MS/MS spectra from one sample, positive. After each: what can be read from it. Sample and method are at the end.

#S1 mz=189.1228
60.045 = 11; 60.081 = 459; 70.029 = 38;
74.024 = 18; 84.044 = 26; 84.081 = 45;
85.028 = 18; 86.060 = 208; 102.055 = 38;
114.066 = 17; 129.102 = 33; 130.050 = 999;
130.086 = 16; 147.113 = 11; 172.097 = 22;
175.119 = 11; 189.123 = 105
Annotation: Composition C8H17N2O3+; not identified further. Estimated probability 1.00. RT 0.7 min.
Chance of each structure for C8H16N2O3 [M+H]+: DIBOA tetrahexose, C[N+](C)(C)C(CCC(N)=O)C(=O)[O-] 23% | (3-carboxy-2-formamidopropyl)-trimethylazanium, C[N+](C)(C)CC(CC(=O)[O-])NC=O 4% | other 73%
Annotated peaks: 60.081: C3H10N+ | 84.081: C5H10N+ | 86.060: C4H8NO+ | 130.050: C5H8NO3+ (C3H9N lost) | 189.123: C8H17N2O3+ (precursor)

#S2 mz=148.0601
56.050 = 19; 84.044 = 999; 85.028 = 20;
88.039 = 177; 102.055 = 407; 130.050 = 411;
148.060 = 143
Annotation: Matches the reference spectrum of glutamic acid. Formula C5H9NO4, ion [M+H]+, structure NC(CCC(=O)O)C(=O)O. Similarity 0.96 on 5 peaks. RT 0.6 min.
Annotated peaks: 56.050: C3H6N+ (C2H4O4 lost) | 84.044: C4H6NO+ (CH2O2 + H2O lost) | 85.028: C4H5O2+ (CH5NO2 lost) | 102.055: C4H8NO2+ (CH2O2 lost) | 130.050: C5H8NO3+ (H2O lost) | 148.060: C5H10NO4+ (precursor)

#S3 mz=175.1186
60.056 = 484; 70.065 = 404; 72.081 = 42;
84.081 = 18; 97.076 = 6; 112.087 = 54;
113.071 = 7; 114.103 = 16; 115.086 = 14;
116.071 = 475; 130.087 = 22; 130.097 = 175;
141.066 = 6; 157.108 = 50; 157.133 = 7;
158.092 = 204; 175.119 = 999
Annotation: Neutral formula C6H14N4O2 ([M+H]+); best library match Arginine, SMILES C(N)(CCCNC(=N)N)C(=O)O. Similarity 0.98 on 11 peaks. RT 0.6 min.
Annotated peaks: 70.065: C4H8N+ | 72.081: C4H10N+ | 112.087: C5H10N3+ (CH5NO2 lost) | 113.071: C5H9N2O+ (CH6N2O lost) | 114.103: C5H12N3+ (CH3NO2 lost) | 115.086: C5H11N2O+ (CH4N2O lost) | 116.071: C5H10NO2+ (CH5N3 lost) | 130.097: C5H12N3O+ (CH3NO lost) | 157.108: C6H13N4O+ (H2O lost) | 158.092: C6H12N3O2+ (NH3 lost) | 175.119: C6H15N4O2+ (precursor)

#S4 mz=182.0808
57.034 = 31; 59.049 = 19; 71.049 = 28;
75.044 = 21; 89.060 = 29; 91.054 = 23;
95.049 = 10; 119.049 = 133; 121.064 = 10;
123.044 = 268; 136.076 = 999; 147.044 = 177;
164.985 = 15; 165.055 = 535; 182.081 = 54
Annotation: Level 2: Tyrosine | C9H11NO3 | [M+H]+ | NC(Cc1ccc(O)cc1)C(=O)O. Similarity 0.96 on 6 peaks. RT 0.9 min.
Annotated peaks: 91.054: C7H7+ (C2H5NO3 lost) | 95.049: C6H7O+ (C3H5NO2 lost) | 119.049: C8H7O+ (CH5NO2 lost) | 121.064: C8H9O+ (CH3NO2 lost) | 123.044: C7H7O2+ (C2H5NO lost) | 136.076: C8H10NO+ (CH2O2 lost) | 147.044: C9H7O2+ (H2O + NH3 lost) | 165.055: C9H9O3+ (NH3 lost) | 182.081: C9H12NO3+ (precursor)

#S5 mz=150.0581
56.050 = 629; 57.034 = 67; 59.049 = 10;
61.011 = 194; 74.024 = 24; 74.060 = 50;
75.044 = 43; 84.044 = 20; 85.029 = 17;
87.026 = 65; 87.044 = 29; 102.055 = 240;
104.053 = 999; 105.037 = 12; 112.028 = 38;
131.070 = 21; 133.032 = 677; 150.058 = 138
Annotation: Neutral formula C5H11NO2S ([M+H]+); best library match Methionine, SMILES NC(CCSC)C(=O)O. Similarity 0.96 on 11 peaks. RT 0.8 min.
Annotated peaks: 56.050: C3H6N+ (C2H6O2S lost) | 61.011: C2H5S+ (C3H7NO2 lost) | 74.024: C2H4NO2+ (C3H8S lost) | 74.060: C3H8NO+ (C2H4OS lost) | 84.044: C4H6NO+ (CH6OS lost) | 85.029: C4H5O2+ (CH7NS lost) | 87.026: C4H7S+ (CH5NO2 lost) | 102.055: C4H8NO2+ (CH4S lost) | 104.053: C4H10NS+ (CH2O2 lost) | 105.037: C4H9OS+ (CH3NO lost) | 133.032: C5H9O2S+ (NH3 lost) | 150.058: C5H12NO2S+ (precursor)

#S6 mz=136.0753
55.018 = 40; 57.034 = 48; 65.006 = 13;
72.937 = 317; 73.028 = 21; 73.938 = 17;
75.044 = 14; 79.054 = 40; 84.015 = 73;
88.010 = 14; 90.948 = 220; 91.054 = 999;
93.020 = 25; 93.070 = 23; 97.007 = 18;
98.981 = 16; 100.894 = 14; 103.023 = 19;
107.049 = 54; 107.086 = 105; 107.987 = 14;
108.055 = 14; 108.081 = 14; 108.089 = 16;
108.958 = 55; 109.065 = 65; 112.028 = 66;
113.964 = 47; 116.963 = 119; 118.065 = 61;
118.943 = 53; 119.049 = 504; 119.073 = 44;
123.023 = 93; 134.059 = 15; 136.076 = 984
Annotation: Composition C8H10NO+; not identified further. Estimated probability 1.00. RT 1.2 min.
Annotated peaks: 55.018: C3H3O+ (C5H7N lost) | 57.034: C3H5O+ (C5H5N lost) | 79.054: C6H7+ (C2H3NO lost) | 91.054: C7H7+ (CH3NO lost) | 107.049: C7H7O+ (CH3N lost) | 109.065: C7H9O+ (HCN lost) | 118.065: C8H8N+ (H2O lost) | 119.049: C8H7O+ (NH3 lost) | 136.076: C8H10NO+ (precursor)

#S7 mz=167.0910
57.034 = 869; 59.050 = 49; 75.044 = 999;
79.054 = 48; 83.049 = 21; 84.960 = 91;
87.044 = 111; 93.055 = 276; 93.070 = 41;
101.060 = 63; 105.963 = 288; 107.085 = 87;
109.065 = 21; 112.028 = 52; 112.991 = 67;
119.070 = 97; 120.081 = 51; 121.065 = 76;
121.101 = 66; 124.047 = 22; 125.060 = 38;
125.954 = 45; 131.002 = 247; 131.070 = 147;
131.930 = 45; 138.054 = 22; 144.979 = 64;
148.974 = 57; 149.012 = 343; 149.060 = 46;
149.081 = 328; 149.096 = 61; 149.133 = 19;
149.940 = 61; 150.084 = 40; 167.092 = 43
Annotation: Ion C6H15O5+, likely [M+H]+ of C6H14O5; structure open. Estimated probability 1.00. RT 1.3 min.
Chance of each structure for C6H14O5 [M+H]+: Diglycerol, OCC(O)COCC(O)CO 48% | other 52%
Annotated peaks: 57.034: C3H5O+ | 59.050: C3H7O+ | 75.044: C3H7O2+ (C3H8O3 lost) | 87.044: C4H7O2+ (C2H8O3 lost) | 93.055: C3H9O3+ (C3H6O2 lost) | 101.060: C5H9O2+ (CH6O3 lost) | 119.070: C5H11O3+ (CH4O2 lost) | 131.070: C6H11O3+ (2 H2O lost) | 149.081: C6H13O4+ (H2O lost) | 167.092: C6H15O5+ (precursor)

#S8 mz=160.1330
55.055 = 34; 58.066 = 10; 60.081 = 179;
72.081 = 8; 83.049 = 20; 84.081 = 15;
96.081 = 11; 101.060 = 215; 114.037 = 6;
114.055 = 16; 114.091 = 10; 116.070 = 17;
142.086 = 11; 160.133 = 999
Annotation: Composition C8H18NO2+; not identified further. Estimated probability 1.00. RT 0.7 min.
Annotated peaks: 55.055: C4H7+ | 58.066: C3H8N+ | 60.081: C3H10N+ | 83.049: C5H7O+ (C3H11NO lost) | 84.081: C5H10N+ (C3H8O2 lost) | 96.081: C6H10N+ (C2H8O2 lost) | 101.060: C5H9O2+ (C3H9N lost) | 114.091: C6H12NO+ (C2H6O lost) | 116.070: C5H10NO2+ (C3H8 lost) | 160.133: C8H18NO2+ (precursor)

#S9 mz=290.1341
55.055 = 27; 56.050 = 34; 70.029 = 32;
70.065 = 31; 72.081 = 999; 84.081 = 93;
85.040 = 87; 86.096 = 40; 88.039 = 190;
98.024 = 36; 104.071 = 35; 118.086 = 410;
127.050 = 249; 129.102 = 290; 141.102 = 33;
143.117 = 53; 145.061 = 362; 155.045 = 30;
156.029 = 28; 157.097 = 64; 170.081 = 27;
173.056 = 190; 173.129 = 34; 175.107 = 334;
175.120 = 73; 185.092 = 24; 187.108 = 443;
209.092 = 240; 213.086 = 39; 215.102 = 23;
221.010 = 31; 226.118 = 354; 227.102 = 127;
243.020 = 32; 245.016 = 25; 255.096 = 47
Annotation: Ion C11H20N3O6+, likely [M+H]+ of C11H19N3O6; structure open. Class: Polypeptides. Estimated probability 0.97. RT 1.7 min.
Chance of each structure for C11H19N3O6 [M+H]+: Asp-Gly-Val, CC(C)C(NC(=O)CNC(=O)C(N)CC(=O)O)C(=O)O 43% | other 57%
Annotated peaks: 72.081: C4H10N+ | 84.081: C5H10N+ | 85.040: C3H5N2O+ | 86.096: C5H12N+ | 88.039: C3H6NO2+ | 118.086: C5H12NO2+ | 127.050: C5H7N2O2+ | 129.102: C6H13N2O+ | 143.117: C7H15N2O+ | 145.061: C5H9N2O3+ | 157.097: C7H13N2O2+ | 173.056: C6H9N2O4+ | 175.107: C7H15N2O3+ | 187.108: C8H15N2O3+ | 209.092: C10H13N2O3+ (CH7NO3 lost) | 226.118: C10H16N3O3+ (CH2O2 + H2O lost) | 227.102: C10H15N2O4+ (CH5NO2 lost) | 255.096: C11H15N2O5+ (H2O + NH3 lost)

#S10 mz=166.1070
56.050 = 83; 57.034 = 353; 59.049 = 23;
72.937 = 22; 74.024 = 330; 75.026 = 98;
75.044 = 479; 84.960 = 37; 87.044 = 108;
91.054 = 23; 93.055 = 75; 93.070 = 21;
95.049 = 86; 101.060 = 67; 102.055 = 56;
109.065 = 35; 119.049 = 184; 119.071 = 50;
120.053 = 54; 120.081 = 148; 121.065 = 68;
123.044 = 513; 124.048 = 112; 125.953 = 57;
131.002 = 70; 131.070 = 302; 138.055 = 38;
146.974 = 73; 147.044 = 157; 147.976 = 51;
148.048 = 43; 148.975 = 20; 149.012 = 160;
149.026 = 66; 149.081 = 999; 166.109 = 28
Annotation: Composition C6H16NO4+; not identified further. Estimated probability 0.92. RT 1.1 min.
Annotated peaks: 57.034: C3H5O+ | 75.044: C3H7O2+ (C3H9NO2 lost) | 87.044: C4H7O2+ (C2H9NO2 lost) | 93.055: C3H9O3+ (C3H7NO lost) | 95.049: C6H7O+ (H9NO3 lost) | 101.060: C5H9O2+ (CH7NO2 lost) | 119.071: C5H11O3+ (CH5NO lost) | 131.070: C6H11O3+ (H2O + NH3 lost) | 149.081: C6H13O4+ (NH3 lost) | 166.109: C6H16NO4+ (precursor)

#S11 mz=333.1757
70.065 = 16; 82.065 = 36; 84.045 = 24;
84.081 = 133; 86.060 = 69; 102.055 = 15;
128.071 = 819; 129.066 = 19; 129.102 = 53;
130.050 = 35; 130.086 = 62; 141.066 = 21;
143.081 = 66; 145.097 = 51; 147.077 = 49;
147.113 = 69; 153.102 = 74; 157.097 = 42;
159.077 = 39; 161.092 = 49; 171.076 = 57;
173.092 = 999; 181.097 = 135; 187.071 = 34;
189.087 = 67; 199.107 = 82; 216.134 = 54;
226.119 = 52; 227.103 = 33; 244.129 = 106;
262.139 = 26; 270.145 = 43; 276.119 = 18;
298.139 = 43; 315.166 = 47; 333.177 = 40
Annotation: Ion C13H25N4O6+, likely [M+H]+ of C13H24N4O6; structure open. Estimated probability 0.99. RT 0.7 min.
Chance of each structure for C13H24N4O6 [M+H]+: CC(NC(=O)C(C)NC(=O)C(N)CCCC(N)C(=O)O)C(=O)O (in silico) 17% | other 83%
Annotated peaks: 84.081: C5H10N+ | 86.060: C4H8NO+ | 128.071: C6H10NO2+ | 129.102: C6H13N2O+ | 130.086: C6H12NO2+ | 143.081: C6H11N2O2+ | 145.097: C6H13N2O2+ | 147.077: C5H11N2O3+ | 147.113: C6H15N2O2+ | 153.102: C8H13N2O+ | 157.097: C7H13N2O2+ | 161.092: C6H13N2O3+ | 171.076: C7H11N2O3+ | 173.092: C7H13N2O3+ | 181.097: C9H13N2O2+ | 189.087: C7H13N2O4+ | 199.107: C9H15N2O3+ | 216.134: C9H18N3O3+ | 226.119: C10H16N3O3+ | 244.129: C10H18N3O4+ (C3H7NO2 lost) | 270.145: C12H20N3O4+ (CH5NO2 lost) | 298.139: C13H20N3O5+ (H2O + NH3 lost) | 315.166: C13H23N4O5+ (H2O lost) | 333.177: C13H25N4O6+ (precursor)

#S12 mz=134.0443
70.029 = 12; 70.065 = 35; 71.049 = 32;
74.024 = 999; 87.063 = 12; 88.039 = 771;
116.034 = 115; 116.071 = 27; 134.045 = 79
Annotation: Aspartic acid, NC(CC(=O)O)C(=O)O; C4H7NO4, [M+H]+. No standard was run. Estimated probability 0.97. RT 0.6 min.
Chance of each structure for C4H7NO4 [M+H]+: Aspartic acid, NC(CC(=O)O)C(=O)O 97% | other 3%
Annotated peaks: 74.024: C2H4NO2+ (C2H4O2 lost) | 88.039: C3H6NO2+ (CH2O2 lost) | 116.034: C4H6NO3+ (H2O lost) | 134.045: C4H8NO4+ (precursor)

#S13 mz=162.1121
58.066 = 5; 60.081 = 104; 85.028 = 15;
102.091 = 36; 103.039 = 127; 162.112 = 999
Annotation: Composition C7H16NO3+; not identified further. Estimated probability 1.00. RT 0.6 min.
Annotated peaks: 58.066: C3H8N+ | 60.081: C3H10N+ | 85.028: C4H5O2+ (C3H11NO lost) | 102.091: C5H12NO+ (C2H4O2 lost) | 103.039: C4H7O3+ (C3H9N lost) | 162.112: C7H16NO3+ (precursor)

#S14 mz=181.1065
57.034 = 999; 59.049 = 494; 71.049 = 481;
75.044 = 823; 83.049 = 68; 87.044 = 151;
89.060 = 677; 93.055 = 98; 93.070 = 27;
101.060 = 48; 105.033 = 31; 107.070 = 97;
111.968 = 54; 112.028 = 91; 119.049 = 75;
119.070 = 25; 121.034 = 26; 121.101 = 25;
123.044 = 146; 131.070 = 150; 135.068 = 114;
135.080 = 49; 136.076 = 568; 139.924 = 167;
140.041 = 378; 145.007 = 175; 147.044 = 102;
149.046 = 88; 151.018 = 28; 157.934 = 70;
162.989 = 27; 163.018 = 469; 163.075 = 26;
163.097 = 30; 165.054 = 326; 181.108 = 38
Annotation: Ion C7H17O5+, likely [M+H]+ of C7H16O5; structure open. Estimated probability 0.96. RT 1.2 min.
Chance of each structure for C7H16O5 [M+H]+: 3-(2-hydroxy-3-methoxypropoxy)propane-1,2-diol, COCC(O)COCC(O)CO 11% | 3-[(2S)-3-hydroxy-2-methoxypropoxy]propane-1,2-diol, COC(CO)COCC(O)CO 8% | COCC(CO)OC(CO)CO (in silico) 3% | other 78%
Annotated peaks: 57.034: C3H5O+ | 59.049: C3H7O+ | 71.049: C4H7O+ | 75.044: C3H7O2+ | 83.049: C5H7O+ (C2H10O4 lost) | 87.044: C4H7O2+ (C3H10O3 lost) | 89.060: C4H9O2+ (C3H8O3 lost) | 93.055: C3H9O3+ (C4H8O2 lost) | 101.060: C5H9O2+ (C2H8O3 lost) | 107.070: C4H11O3+ (C3H6O2 lost) | 131.070: C6H11O3+ (CH6O2 lost) | 181.108: C7H17O5+ (precursor)

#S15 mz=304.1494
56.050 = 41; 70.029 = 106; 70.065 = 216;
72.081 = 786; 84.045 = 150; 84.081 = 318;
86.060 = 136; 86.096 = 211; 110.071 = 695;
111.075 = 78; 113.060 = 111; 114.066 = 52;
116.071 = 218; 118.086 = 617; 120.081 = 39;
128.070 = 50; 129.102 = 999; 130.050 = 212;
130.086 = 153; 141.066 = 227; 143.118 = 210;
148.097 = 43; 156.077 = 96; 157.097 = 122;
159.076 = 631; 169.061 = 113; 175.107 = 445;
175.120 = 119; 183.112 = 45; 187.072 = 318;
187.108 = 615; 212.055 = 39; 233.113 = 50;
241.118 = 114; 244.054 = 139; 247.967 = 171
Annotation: Ion C12H22N3O6+, likely [M+H]+ of C12H21N3O6; structure open. Estimated probability 0.92. RT 2.0 min.
Annotated peaks: 56.050: C3H6N+ | 70.029: C3H4NO+ | 70.065: C4H8N+ | 72.081: C4H10N+ | 84.045: C4H6NO+ | 84.081: C5H10N+ | 86.060: C4H8NO+ | 86.096: C5H12N+ | 110.071: C5H8N3+ | 113.060: C6H9O2+ | 116.071: C5H10NO2+ | 118.086: C5H12NO2+ | 128.070: C6H10NO2+ | 129.102: C6H13N2O+ | 130.050: C5H8NO3+ | 130.086: C6H12NO2+ | 141.066: C6H9N2O2+ | 143.118: C7H15N2O+ | 148.097: C6H14NO3+ | 156.077: C6H10N3O2+ | 157.097: C7H13N2O2+ | 159.076: C6H11N2O3+ | 169.061: C7H9N2O3+ | 175.107: C7H15N2O3+ | 183.112: C9H15N2O2+ | 187.072: C7H11N2O4+ | 187.108: C8H15N2O3+ | 233.113: C9H17N2O5+ (C3H5NO lost) | 241.118: C11H17N2O4+ (CH5NO2 lost)

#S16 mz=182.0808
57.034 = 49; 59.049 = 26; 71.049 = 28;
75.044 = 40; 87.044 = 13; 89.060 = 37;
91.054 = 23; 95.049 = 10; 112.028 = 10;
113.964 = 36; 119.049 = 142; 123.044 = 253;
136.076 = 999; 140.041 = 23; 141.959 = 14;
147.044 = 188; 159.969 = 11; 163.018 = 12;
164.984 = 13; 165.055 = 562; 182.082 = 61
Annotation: Putatively Tyrosine (C9H11NO3, [M+H]+): NC(Cc1ccc(O)cc1)C(=O)O. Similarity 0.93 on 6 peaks. RT 1.4 min.
Annotated peaks: 91.054: C7H7+ (C2H5NO3 lost) | 95.049: C6H7O+ (C3H5NO2 lost) | 119.049: C8H7O+ (CH5NO2 lost) | 123.044: C7H7O2+ (C2H5NO lost) | 136.076: C8H10NO+ (CH2O2 lost) | 147.044: C9H7O2+ (H2O + NH3 lost) | 165.055: C9H9O3+ (NH3 lost) | 182.082: C9H12NO3+ (precursor)

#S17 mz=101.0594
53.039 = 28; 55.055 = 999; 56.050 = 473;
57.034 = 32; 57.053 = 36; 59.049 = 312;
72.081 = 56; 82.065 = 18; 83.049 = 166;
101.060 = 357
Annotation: Ion C5H9O2+, likely [M+H]+ of C5H8O2; structure open. Estimated probability 0.98. RT 0.7 min.
Chance of each structure for C5H8O2 [M+H]+: 5-valerolactone, O=C1CCCCO1 22% | Gamma-Valerolactone, CC1CCC(=O)O1 5% | other 73%
Annotated peaks: 55.055: C4H7+ (CH2O2 lost) | 59.049: C3H7O+ (C2H2O lost) | 83.049: C5H7O+ (H2O lost) | 101.060: C5H9O2+ (precursor)

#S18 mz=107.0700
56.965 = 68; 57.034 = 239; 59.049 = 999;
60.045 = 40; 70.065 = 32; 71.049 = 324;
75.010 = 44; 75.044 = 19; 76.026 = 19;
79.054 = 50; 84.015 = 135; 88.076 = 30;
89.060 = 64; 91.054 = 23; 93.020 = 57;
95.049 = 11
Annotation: Ion C4H11O3+, likely [M+H]+ of C4H10O3; structure open. Class: Organooxygen compounds. Estimated probability 1.00. RT 1.0 min.
Chance of each structure for C4H10O3 [M+H]+: 1-Deoxy-threitol, CC(O)C(O)CO 44% | 1,2,4-Butanetriol, OCCC(O)CO 7% | 2-(hydroxymethyl)propane-1,3-diol, OCC(CO)CO 3% | other 46%
Annotated peaks: 57.034: C3H5O+ (CH6O2 lost) | 59.049: C3H7O+ (CH4O2 lost) | 71.049: C4H7O+ (2 H2O lost) | 89.060: C4H9O2+ (H2O lost)

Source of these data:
Organism: Nasua nasua
MS platform: Q Exactive
Preparation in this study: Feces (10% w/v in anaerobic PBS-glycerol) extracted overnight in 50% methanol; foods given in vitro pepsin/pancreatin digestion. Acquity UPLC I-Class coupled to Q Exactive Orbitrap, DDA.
Sample: material: feces; extract: 50% methanol; method: LC-MS/MS, Q Exactive, DDA
Study: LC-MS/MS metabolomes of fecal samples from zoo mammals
Tags: Feces
Repository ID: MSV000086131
